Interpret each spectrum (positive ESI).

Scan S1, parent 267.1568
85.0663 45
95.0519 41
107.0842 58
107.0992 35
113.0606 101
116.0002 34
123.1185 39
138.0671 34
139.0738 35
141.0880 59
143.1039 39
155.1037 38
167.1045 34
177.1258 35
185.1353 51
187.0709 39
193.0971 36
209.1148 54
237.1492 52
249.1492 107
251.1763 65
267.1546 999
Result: No confident match or formula. Elutes at 3.6 min.

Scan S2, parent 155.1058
83.0476 8
85.0283 28 C4H5O2+ loss of C5H10
91.0526 25 C7H7+ loss of C2H8O2
93.0691 36 C7H9+ loss of C2H6O2
94.0747 9
95.0484 11
95.0852 348 C7H11+ loss of C2H4O2
95.1199 8
96.0908 10
99.0804 35 C6H11O+ loss of C3H4O
101.0590 28 C5H9O2+ loss of C4H6
109.1003 213 C8H13+ loss of CH2O2
110.1043 26
113.0592 32 C6H9O2+ loss of C3H6
119.0868 141
127.1090 42
128.1179 12
137.0951 241 C9H13O+ loss of H2O
138.0998 11
155.1057 999 C9H15O2+ (precursor)
Result: Composition C9H15O2+; not identified further. Confidence 1.00. Elutes at 3.7 min.

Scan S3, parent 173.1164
89.0216 37
93.0699 120 C7H9+ loss of C2H8O3
95.0851 657 C7H11+ loss of C2H6O3
96.0903 103
108.0911 33
109.0997 188 C8H13+ loss of CH2O2 + H2O
113.0604 77 C6H9O2+ loss of C3H8O
113.0930 387
115.0705 44
119.0837 95 C9H11+ loss of 3 H2O
120.0981 45
127.0724 38
127.1056 39
129.0504 39
137.0954 341 C9H13O+ loss of 2 H2O
138.0952 83
143.1040 32
155.1059 999 C9H15O2+ loss of H2O
156.0730 36
156.1078 111
157.0886 113
173.1203 154
Result: Ion C9H17O3+, likely [M+H]+ of C9H16O3; structure open. Confidence 0.91. Elutes at 3.7 min.

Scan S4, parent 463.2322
107.0493 890 C7H7O+
131.0490 210 C9H7O+
147.0793 195 C10H11O+
173.0580 413 C11H9O2+
173.0949 202 C12H13O+
187.1086 229
189.1255 126 C13H17O+
213.1282 162
281.1515 342 C19H21O2+
283.1682 999 C19H23O2+
284.1714 180
307.1685 630
308.1727 206
331.1668 198 C23H23O2+
349.1791 580 C23H25O3+
350.1809 179
373.1823 317 C18H29O8+ loss of C7H6
391.1949 131
409.2028 240
410.1986 139
461.2214 161
463.2283 194
Result: Ion C25H35O8+, likely [M+H]+ of C25H34O8; structure open. Confidence 0.95. Elutes at 3.8 min.
Chance of each structure for C25H34O8 [M+H]+: OCC1OC(OC(CCCCc2ccc(O)cc2)CCc2ccc(O)cc2)C(O)C(O)C1O: 10%; not listed: 90%

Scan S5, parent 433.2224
99.0431 45 C5H7O2+
107.0482 239 C7H7O+
131.0483 192 C9H7O+
145.0640 38
167.0696 60 C9H11O3+
173.0593 77 C11H9O2+
173.0957 115 C12H13O+
187.1102 153 C13H15O+
189.1272 43 C13H17O+
203.0700 44 C12H11O3+
213.1274 49 C15H17O+
235.0935 68 C13H15O4+
245.1340 52
265.1073 67 C14H17O5+
307.1696 999 C21H23O2+
308.1719 239
325.1794 41 C21H25O3+
349.1787 164 C23H25O3+ loss of CH8O4
361.1791 219 C24H25O3+ loss of H8O4
362.1835 52
379.1919 88
433.2173 89 C24H33O7+ (precursor)
Result: Ion C24H33O7+, likely [M+H]+ of C24H32O7; structure open. Confidence 0.96. Elutes at 3.8 min.

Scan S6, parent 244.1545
93.0721 35
95.0882 30
96.0518 27
107.0960 29
119.0855 27
122.0328 26
133.0994 52 C10H13+
137.0960 34
151.1101 34
163.1124 197
165.1314 33
179.1007 27
181.1187 140
207.1406 48
209.1155 79 C12H17O3+ loss of H2O + NH3
209.1569 130
211.1362 39
213.0948 28
225.1461 40
227.1265 999 C12H19O4+ loss of NH3
227.2318 35
228.1311 152
Result: Composition C12H22NO4+; not identified further. This ion alone may not settle the call. Confidence 0.93. Elutes at 3.8 min.

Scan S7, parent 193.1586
97.1002 60 C7H13+ loss of C6H8O
105.0719 108
107.0832 68
117.0877 120
119.0844 123 C9H11+ loss of C4H10O
123.0766 90
133.1007 120 C10H13+ loss of C3H8O
134.1053 75
135.0506 92
135.1163 935 C10H15+ loss of C3H6O
147.1148 95 C11H15+ loss of C2H6O
151.1079 65
157.0990 68
158.9693 66
159.0032 74
174.9932 61
175.1492 489
176.1496 81
177.0904 82
177.1252 60 C12H17O+ loss of CH4
178.0631 67
193.1568 999 C13H21O+ (precursor)
Result: Ion C13H21O+, likely [M+H]+ of C13H20O; structure open. Confidence 0.90. Elutes at 4.0 min.
Chance of each structure for C13H20O [M+H]+: beta-ionone, CC(=O)C=CC1=C(C)CCCC1(C)C: 20%; Ionone, CC(=O)C=CC1C(C)=CCCC1(C)C: 13%; pseudoionone, CC(=O)C=CC=C(C)CCC=C(C)C: 5%; not listed: 62%

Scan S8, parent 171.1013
79.0547 34 C6H7+ loss of C3H8O3
81.0697 15 C6H9+ loss of C3H6O3
83.0479 17 C5H7O+ loss of C4H8O2
85.0650 39 C5H9O+ loss of C4H6O2
93.0326 28 C6H5O+ loss of C3H10O2
93.0709 43
97.0656 19
97.0990 30
99.0059 14 C4H3O3+ loss of C5H12
99.0439 197 C5H7O2+ loss of C4H8O
101.0230 147 C4H5O3+ loss of C5H10
107.0864 164
109.1031 24
111.0439 179 C6H7O2+ loss of C3H8O
113.0567 14
115.0385 32 C5H7O3+ loss of C4H8
117.0689 20 C9H9+ loss of 3 H2O
119.0333 25
125.0958 127 C8H13O+ loss of CH2O2
135.0814 39
153.0901 80 C9H13O2+ loss of H2O
171.1008 999 C9H15O3+ (precursor)
Result: Composition C9H15O3+; not identified further. May be an in-source fragment. Confidence 1.00. Elutes at 4.2 min.

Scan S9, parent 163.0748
77.0404 34
105.0338 293 C7H5O+ loss of C3H6O
105.1374 8
121.0595 19
131.0485 45 C9H7O+ loss of CH4O
143.9931 17
144.0525 16
148.0468 13
163.0745 999 C10H11O2+ (precursor)
Result: Ion C10H11O2+, likely [M+H]+ of C10H10O2; structure open. Confidence 0.94. Elutes at 4.2 min.
Chance of each structure for C10H10O2 [M+H]+: [6-(2-methoxyethenyl)cyclohexa-2,4-dien-1-ylidene]methanone, COC=CC1C=CC=CC1=C=O: 20%; 3-methyl-2,4-benzodioxepine, CC1OC=c2ccccc2=CO1: 19%; Benzoylacetone, CC(=O)CC(=O)c1ccccc1: 18%; Allyl benzoate, C=CCOC(=O)c1ccccc1: 7%; not listed: 36%

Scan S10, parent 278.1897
91.0556 27
105.0687 53 C8H9+
117.0689 41 C9H9+
125.0587 7
129.0701 7
155.0851 23 C12H11+
165.0667 9
178.0776 18
179.0847 9
191.0849 75 C15H11+ loss of C5H13N
192.0891 32
193.0989 8
202.0754 8
203.0814 20
204.0923 17
205.0999 47 C16H13+ loss of C4H11N
206.1030 8
207.1141 7
218.1085 16
233.1305 232 C18H17+ loss of C2H7N
234.1344 39
278.1894 999 C20H24N+ (precursor)
Result: Composition C20H24N+; not identified further. Likely class: Dibenzocycloheptenes. Confidence 1.00. Elutes at 4.2 min.

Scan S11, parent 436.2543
97.1005 60 C7H13+
107.0836 71
111.0780 67
125.0956 61 C8H13O+
157.0879 119 C11H11N+•
175.0947 87 C8H15O4+
189.1131 160 C12H15NO+•
213.1112 457 C11H17O4+
227.1290 409 C15H17NO+•
228.1315 78
231.1231 619 C11H19O5+
232.1275 73
245.1390 808
246.1403 104
259.1471 61
377.2353 64
383.2079 165
401.2158 999 C20H33O8+ loss of H2O + NH3
402.2225 142 C20H34O8+•
417.2650 117
419.2382 79
434.2581 65
Result: Composition C20H38NO9+; not identified further. Confidence 0.99. Elutes at 4.2 min.

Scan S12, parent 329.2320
95.0852 93 C7H11+
97.1017 87 C7H13+
121.0976 74
125.0940 85
149.0578 81 C9H9O2+
157.1231 160
167.1059 151 C10H15O2+
173.1166 138 C9H17O3+
189.1145 136
193.1215 213
211.1317 753 C12H19O3+
212.1346 93
267.1614 113
275.1989 96 C18H27O2+ loss of 3 H2O
293.1747 73
293.2088 999 C18H29O3+ loss of 2 H2O
294.2122 229
295.1876 98 C17H27O4+ loss of CH6O
295.2280 207
311.2213 493 C18H31O4+ loss of H2O
312.2302 96
313.2339 103
Result: Ion C18H33O5+, likely [M+H]+ of C18H32O5; structure open. Confidence 0.80. Elutes at 4.6 min.

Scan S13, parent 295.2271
95.0850 76 C7H11+
99.0787 80 C6H11O+
111.0816 82
123.0809 93 C8H11O+
125.0959 177 C8H13O+
135.1156 132 C10H15+
137.0967 68
149.1312 211 C11H17+
165.1231 106
177.1634 999 C13H21+
178.1688 103
195.0784 79
199.0730 92
223.1317 56 C13H19O3+ loss of C5H12
237.0918 137
241.1944 58 C18H25+ loss of 3 H2O
259.2189 61
277.1787 100
277.2133 116 C18H29O2+ loss of H2O
278.2138 81
279.1342 65
279.2292 130
Result: Composition C18H31O3+; not identified further. Confidence 0.98. Elutes at 5.0 min.

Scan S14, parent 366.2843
85.0287 402 C4H5O2+
91.0361 66
97.0280 146 C5H5O2+
109.0288 59 C6H5O2+
127.0386 311 C6H7O3+
131.0144 41
135.0036 40
145.0487 999 C6H9O4+
163.0583 423 C6H11O5+
170.0342 41
180.0847 93 C6H14NO5+
181.0675 65
183.1073 48
207.1059 37
227.0564 53
233.1712 53
255.0937 38
263.1464 37
268.2617 126 C17H34NO+ loss of CH6O5
349.2599 136
349.3336 38
366.2838 107 C18H40NO6+ (precursor)
Result: Ion C18H40NO6+, likely [M+NH4]+ of C18H36O6; structure open. Confidence 0.96. Elutes at 5.4 min.
Chance of each structure for C18H36O6 [M+NH4]+: Lauryl glucoside, CCCCCCCCCCCCOC1OC(CO)C(O)C(O)C1O: 38%; 2-dodecan-4-yloxy-6-(hydroxymethyl)oxane-3,4,5-triol, CCCCCCCCC(CCC)OC1OC(CO)C(O)C(O)C1O: 4%; not listed: 58%

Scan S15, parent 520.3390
104.1064 231 C5H14NO+
121.1013 17
124.9982 40 C2H6O4P+
147.1180 17
184.0722 813 C5H15NO4P+
185.0761 57
207.1396 19
258.1109 26
337.2716 24
347.2207 21
501.3210 17
502.3334 41
503.3319 25
517.3243 22
517.3822 17
518.3105 31
518.3840 24
520.3399 999 C26H51NO7P+ (precursor)
Result: Lipid: LPC 18:2 (C26H50NO7P, [M+H]+). Elutes at 5.9 min.

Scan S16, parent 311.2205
95.0861 93 C7H11+
97.0639 58 C6H9O+
137.1010 64
195.0986 81
207.1459 98
211.1315 70 C12H19O3+
247.2017 70
265.2192 75
268.2738 93
271.1541 58
275.1970 73 C18H27O2+ loss of 2 H2O
277.2161 63
292.2117 77
293.2110 999 C18H29O3+ loss of H2O
293.2565 78
294.2122 132
295.1379 76
295.2262 65
301.6787 65
309.2025 103
309.2260 127
311.2208 144 C18H31O4+ (precursor)
Result: Ion C18H31O4+, likely [M+H]+ of C18H30O4; structure open. Confidence 0.93. Elutes at 5.9 min.

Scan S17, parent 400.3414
85.0403 34
109.1020 25
139.1102 32
155.1033 20
165.1257 24
178.1303 20
211.1625 20
217.0013 19
247.1692 20
253.1999 24
255.1506 21
255.2315 26
259.1505 19
281.2465 926 C18H33O2+
282.2527 204
291.2052 22
333.2363 20
357.2041 21
381.2927 24
394.1872 21
398.3267 55
400.3389 999 C23H46NO4+ (precursor)
Result: Composition C23H46NO4+; not identified further. Confidence 0.98. Elutes at 6.0 min.
Chance of each structure for C23H46NO4 [M]+: 2-[(3S)-3-acetyloxyhexadecanoyl]oxyethyl-trimethylazanium, CCCCCCCCCCCCCC(CC(=O)OCC[N+](C)(C)C)OC(C)=O: 22%; not listed: 78%

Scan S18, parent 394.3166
85.0285 482 C4H5O2+
85.0555 41
97.0267 89 C5H5O2+
99.0438 140 C5H7O2+
109.0268 54 C6H5O2+
127.0380 416 C6H7O3+
128.0401 80
137.1276 37
141.0947 34
145.0478 999 C6H9O4+
155.1107 34
162.0760 34
163.0585 342 C6H11O5+
180.0857 316 C6H14NO5+
185.1353 66
213.1617 35
237.1100 39
359.1794 48
375.2913 34
379.3065 46
392.2788 43
394.3108 143 C20H44NO6+ (precursor)
Result: Composition C20H44NO6+; not identified further. Confidence 0.99. Elutes at 6.1 min.

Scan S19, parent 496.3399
104.1060 193 C5H14NO+
109.0958 21
125.0010 17
135.1158 21
153.0900 23
155.1028 19
163.1097 32 C11H15O+
183.1018 18
184.0722 682 C5H15NO4P+
185.0742 38
243.1281 20
258.1062 29
259.1685 18
291.2119 20
309.2473 31
313.2737 29 C19H37O3+
427.2675 20
463.3084 19
478.3261 107 C24H49NO6P+ loss of H2O
479.3326 67
494.3256 33
496.3383 999 C24H51NO7P+ (precursor)
Result: lysophosphatidylcholine; LPC 16:0; C24H50NO7P; [M+H]+. Elutes at 6.2 min.

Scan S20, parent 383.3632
322.3093 999 C21H40NO+ loss of C2H7NO
323.3130 237
324.3186 21
383.3634 490 C23H47N2O2+ (precursor)
Result: Ion C23H47N2O2+, likely [M+H]+ of C23H46N2O2; structure open. Confidence 0.97. Elutes at 6.2 min.
Chance of each structure for C23H46N2O2 [M+H]+: CCCCCCCCC=CCCCCCCCC(=O)NCCC[N+](C)(C)[O-]: 34%; not listed: 66%

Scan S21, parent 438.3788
89.0599 33
133.0847 103
177.1093 45
180.9878 66
183.2109 35
195.1174 23
239.1480 206 C10H23O6+
240.1510 21
421.3527 999 C23H49O6+ loss of NH3
421.4101 20
422.3556 246
423.2501 34
423.3581 60
438.3784 210 C23H52NO6+ (precursor)
Result: Ion C23H52NO6+, likely [M+NH4]+ of C23H48O6; structure open. Confidence 0.96. Elutes at 7.0 min.
Chance of each structure for C23H48O6 [M+NH4]+: 2-[2-[2-[2-(2-tridecoxyethoxy)ethoxy]ethoxy]ethoxy]ethanol, CCCCCCCCCCCCCOCCOCCOCCOCCOCCO: 37%; CCCCCCCCCCC(C)COCCOCCOCCOCCOCCO (in silico): 3%; not listed: 60%

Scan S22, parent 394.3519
89.0574 23
133.0846 119
151.0922 24
177.1120 39
195.1212 189 C8H19O5+
196.1243 29
377.3250 999 C21H45O5+ loss of NH3
378.3293 198
379.3279 37
Result: Ion C21H48NO5+, likely [M+NH4]+ of C21H44O5; structure open. Likely class: Organooxygen compounds. Confidence 0.90. Elutes at 7.0 min.
Chance of each structure for C21H44O5 [M+NH4]+: 2-[2-[2-(2-tridecoxyethoxy)ethoxy]ethoxy]ethanol, CCCCCCCCCCCCCOCCOCCOCCOCCO: 25%; 2-[2-[2-[2-(11-methyldodecoxy)ethoxy]ethoxy]ethoxy]ethanol, CC(C)CCCCCCCCCCOCCOCCOCCOCCO: 3%; not listed: 72%

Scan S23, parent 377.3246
85.1007 34 C6H13+
89.0601 220
91.0721 24
95.0822 25
97.0696 26
97.0997 46 C7H13+
107.0719 38
113.1329 24
127.1451 33
133.0852 380
143.0884 24
177.1129 82
180.1889 24
183.2079 32
185.2226 24
195.1212 667 C8H19O5+
196.1253 80
197.1326 24
271.2661 25
295.2593 24
375.2426 38
377.3239 999 C21H45O5+ (precursor)
Result: Ion C21H45O5+, likely [M+H]+ of C21H44O5; structure open. Likely class: Organooxygen compounds. Confidence 0.93. Elutes at 7.2 min.
Chance of each structure for C21H44O5 [M+H]+: 2-[2-[2-(2-tridecoxyethoxy)ethoxy]ethoxy]ethanol, CCCCCCCCCCCCCOCCOCCOCCOCCO: 43%; 2-[2-[2-[2-(11-methyldodecoxy)ethoxy]ethoxy]ethoxy]ethanol, CC(C)CCCCCCCCCCOCCOCCOCCOCCO: 5%; not listed: 52%

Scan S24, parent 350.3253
89.0598 92
133.0847 63
151.0964 598 C6H15O4+
271.2607 31
333.2986 999 C19H41O4+ loss of NH3
334.3014 216
335.3051 44
Result: Ion C19H44NO4+, likely [M+NH4]+ of C19H40O4; structure open. Likely class: Organooxygen compounds. Confidence 0.99. Elutes at 7.3 min.
Chance of each structure for C19H40O4 [M+NH4]+: 2-[2-(2-tridecoxyethoxy)ethoxy]ethanol, CCCCCCCCCCCCCOCCOCCOCCO: 50%; 2-[2-[2-(11-methyldodecoxy)ethoxy]ethoxy]ethanol, CC(C)CCCCCCCCCCOCCOCCOCCO: 8%; not listed: 42%

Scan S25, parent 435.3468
89.0604 166
133.0847 271
166.0864 82
245.1558 80
247.2390 219 C18H31+
259.2439 86
289.2572 103
305.2455 165 C20H33O2+
318.1955 68
329.3188 92 C24H41+
353.3212 183
363.3015 69 C27H39+ loss of H8O4
381.3153 109 C27H41O+ loss of 3 H2O
399.3247 561 C27H43O2+ loss of 2 H2O
400.3215 149
417.3368 999 C27H45O3+ loss of H2O
418.3363 156
421.3503 139
427.2979 80
433.2529 87
433.2910 138
435.3483 158 C27H47O4+ (precursor)
Result: Composition C27H47O4+; not identified further. Likely class: Steroids and steroid derivatives. Confidence 0.99. Elutes at 7.4 min.
Chance of each structure for C27H46O4 [M+H]+: CCCC1(O)CC2CC(O)CCC2(C)C2CCC3(C)C(C(C)CCC(=O)O)CCC3C21: 7%; CC(C)CCCC(C)C1CCC2C3C(O)C(=O)C4CC(O)CCC4(C)C3(O)CCC12C: 4%; not listed: 89%

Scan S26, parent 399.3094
83.0863 83 C6H11+
95.0844 221 C7H11+
97.0636 207 C6H9O+
107.0889 73
109.1005 71 C8H13+
110.1017 60
111.1163 103 C8H15+
113.0591 74 C6H9O2+
125.0595 616 C7H9O2+
135.1166 75 C10H15+
143.0698 999 C7H11O3+
143.0969 74
144.0696 60
221.2257 58 C16H29+
239.2361 523 C16H31O+
240.2411 96
296.2915 67
381.3006 218 C23H41O4+ loss of H2O
382.2990 128
397.2842 171
397.3171 173
399.3041 319 C23H43O5+ (precursor)
Result: Composition C23H43O5+; not identified further. Confidence 0.99. Elutes at 8.0 min.

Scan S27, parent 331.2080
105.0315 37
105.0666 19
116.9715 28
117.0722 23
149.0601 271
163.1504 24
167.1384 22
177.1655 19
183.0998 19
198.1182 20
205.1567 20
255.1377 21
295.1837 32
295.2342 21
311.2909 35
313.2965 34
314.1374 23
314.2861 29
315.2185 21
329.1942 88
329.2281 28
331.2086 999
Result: Unknown. Elutes at 8.2 min.

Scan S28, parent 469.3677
121.0991 193
153.1274 184 C10H17O+
175.1472 445 C13H19+
178.1626 167
187.1475 289 C14H19+
188.1497 169
189.1629 540 C14H21+
201.1632 217 C15H21+
203.1774 715 C15H23+
204.1772 208
215.1887 157
216.1818 224
221.1884 196 C15H25O+
248.1725 181
257.2238 214 C19H29+
313.2797 170
391.3338 272 C29H43+ loss of C2H6O3
435.3523 222
451.3550 804 C31H47O2+ loss of H2O
452.3636 196 C31H48O2+•
467.3315 373
469.3682 999 C31H49O3+ (precursor)
Result: Composition C31H49O3+; not identified further. Confidence 0.96. Elutes at 8.3 min.
Chance of each structure for C31H48O3 [M+H]+: COC(=O)C12CCC(C)(C)CC1C1=CCC3C4(C)CC=CC(C)(C)C4CCC3(C)C1(C)CC2O: 8%; COC(=O)C12CCC(C)(C)CC1C1=CCC3C4(C)CC5OC5C(C)(C)C4CCC3(C)C1(C)CC2: 4%; not listed: 88%

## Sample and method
Study organism: Homo sapiens
Instrument: maXis
Preparation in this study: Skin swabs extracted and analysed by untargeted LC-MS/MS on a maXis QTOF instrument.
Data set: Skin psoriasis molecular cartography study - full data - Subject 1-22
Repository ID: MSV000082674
